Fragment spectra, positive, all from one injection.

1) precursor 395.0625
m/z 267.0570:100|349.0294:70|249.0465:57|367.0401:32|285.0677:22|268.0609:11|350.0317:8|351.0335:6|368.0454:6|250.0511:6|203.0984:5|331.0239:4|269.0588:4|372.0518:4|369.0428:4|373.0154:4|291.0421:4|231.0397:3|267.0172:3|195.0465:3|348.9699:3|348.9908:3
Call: No confident match or formula. RT 0.9 min.

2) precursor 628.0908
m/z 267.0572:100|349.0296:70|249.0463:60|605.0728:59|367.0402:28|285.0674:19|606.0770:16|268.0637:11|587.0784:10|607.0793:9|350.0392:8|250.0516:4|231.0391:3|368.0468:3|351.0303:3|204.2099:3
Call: Unassigned. RT 0.8 min.

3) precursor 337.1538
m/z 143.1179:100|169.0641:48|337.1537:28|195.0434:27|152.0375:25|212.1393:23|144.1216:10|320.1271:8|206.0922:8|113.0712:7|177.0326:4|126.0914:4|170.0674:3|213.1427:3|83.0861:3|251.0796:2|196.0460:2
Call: Fragment formulas: 169.0641 C4H13N2O3S+, 143.1179 C7H15N2O+. Formula only (level 4): C12H24N4O5S, [M+H]+. RT 0.8 min.

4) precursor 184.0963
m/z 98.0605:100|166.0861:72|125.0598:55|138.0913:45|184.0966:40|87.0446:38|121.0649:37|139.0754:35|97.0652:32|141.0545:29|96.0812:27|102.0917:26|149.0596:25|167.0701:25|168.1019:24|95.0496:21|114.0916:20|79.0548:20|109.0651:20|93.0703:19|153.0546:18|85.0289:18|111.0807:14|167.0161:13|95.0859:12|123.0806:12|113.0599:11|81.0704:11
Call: Assigned ions: 166.0861 C9H12NO2+, 138.0913 C8H12NO+, 125.0598 C7H9O2+, 98.0605 C5H8NO+. Ion formula C9H14NO3+; adduct and structure open. (p = 1.00). RT 0.8 min.

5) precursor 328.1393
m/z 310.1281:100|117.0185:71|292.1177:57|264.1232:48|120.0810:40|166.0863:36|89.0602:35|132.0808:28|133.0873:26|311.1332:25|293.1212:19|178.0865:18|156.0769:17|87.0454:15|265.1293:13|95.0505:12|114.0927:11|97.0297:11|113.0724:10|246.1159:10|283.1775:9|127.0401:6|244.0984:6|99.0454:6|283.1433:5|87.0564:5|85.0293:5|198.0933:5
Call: Assigned ions: 310.1281 C15H20NO6+, 292.1177 C15H18NO5+, 264.1232 C14H18NO4+, 166.0863 C9H12NO2+, 120.0810 C8H10N+, 117.0185 C4H5O4+. C15H22NO7+; most likely C15H21NO7 as [M+H]+. No structure assigned. (p = 0.90). RT 0.6 min.

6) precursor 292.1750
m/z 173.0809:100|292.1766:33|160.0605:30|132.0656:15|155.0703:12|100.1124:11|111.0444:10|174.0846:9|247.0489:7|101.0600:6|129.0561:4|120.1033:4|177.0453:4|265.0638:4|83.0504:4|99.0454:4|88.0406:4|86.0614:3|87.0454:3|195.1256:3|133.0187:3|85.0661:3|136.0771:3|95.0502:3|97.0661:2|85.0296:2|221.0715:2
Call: Fragment formulas: 173.0809 C8H13O4+, 160.0605 C6H10NO4+, 155.0703 C8H11O3+, 132.0656 C5H10NO3+, 111.0444 C6H7O2+, 100.1124 C6H14N+. Ion formula C13H26NO6+; adduct and structure open. (p = 0.99). RT 0.6 min.

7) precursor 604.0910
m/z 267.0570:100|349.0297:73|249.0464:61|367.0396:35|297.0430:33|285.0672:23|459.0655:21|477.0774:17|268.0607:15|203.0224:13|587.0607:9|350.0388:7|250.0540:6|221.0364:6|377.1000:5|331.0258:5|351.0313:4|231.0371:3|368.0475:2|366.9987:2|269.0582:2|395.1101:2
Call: Unassigned. RT 0.8 min.

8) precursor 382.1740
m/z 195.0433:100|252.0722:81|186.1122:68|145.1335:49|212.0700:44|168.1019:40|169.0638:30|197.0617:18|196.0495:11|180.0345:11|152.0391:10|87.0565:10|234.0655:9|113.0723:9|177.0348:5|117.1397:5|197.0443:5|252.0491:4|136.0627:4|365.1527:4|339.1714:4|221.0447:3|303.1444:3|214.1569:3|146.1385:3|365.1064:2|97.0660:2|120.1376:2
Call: No confident match or formula. RT 0.7 min.

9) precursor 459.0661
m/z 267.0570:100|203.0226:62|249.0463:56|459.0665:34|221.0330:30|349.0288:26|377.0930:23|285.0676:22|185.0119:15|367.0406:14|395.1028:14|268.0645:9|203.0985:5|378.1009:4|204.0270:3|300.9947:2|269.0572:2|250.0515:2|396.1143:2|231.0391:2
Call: No confident match or formula. RT 0.9 min.

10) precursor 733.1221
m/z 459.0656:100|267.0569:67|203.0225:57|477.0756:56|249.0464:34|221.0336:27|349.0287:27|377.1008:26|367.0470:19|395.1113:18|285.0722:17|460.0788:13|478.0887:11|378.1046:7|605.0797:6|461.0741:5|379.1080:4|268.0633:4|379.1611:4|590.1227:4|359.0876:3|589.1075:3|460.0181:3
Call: No annotation. RT 0.9 min.

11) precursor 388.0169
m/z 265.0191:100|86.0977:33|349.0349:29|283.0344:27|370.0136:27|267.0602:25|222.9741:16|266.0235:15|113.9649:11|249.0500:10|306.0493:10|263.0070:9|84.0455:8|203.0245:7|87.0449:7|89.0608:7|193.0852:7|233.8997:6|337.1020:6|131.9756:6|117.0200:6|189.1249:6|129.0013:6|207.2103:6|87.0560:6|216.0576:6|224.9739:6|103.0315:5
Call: Not annotated. RT 0.9 min.

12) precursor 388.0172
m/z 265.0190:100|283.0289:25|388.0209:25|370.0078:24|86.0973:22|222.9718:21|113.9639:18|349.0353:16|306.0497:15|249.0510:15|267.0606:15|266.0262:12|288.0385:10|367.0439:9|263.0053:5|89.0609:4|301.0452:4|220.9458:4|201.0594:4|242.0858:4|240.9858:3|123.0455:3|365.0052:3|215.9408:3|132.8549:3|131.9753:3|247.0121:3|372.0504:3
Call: Unknown. RT 0.8 min.

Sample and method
Organism: Homo sapiens
Instrument: Q Exactive
Preparation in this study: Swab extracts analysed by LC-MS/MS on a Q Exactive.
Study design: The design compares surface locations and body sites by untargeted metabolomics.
Material: skin swab
Area: left
Study: MS Human habitat Group 3
Keywords: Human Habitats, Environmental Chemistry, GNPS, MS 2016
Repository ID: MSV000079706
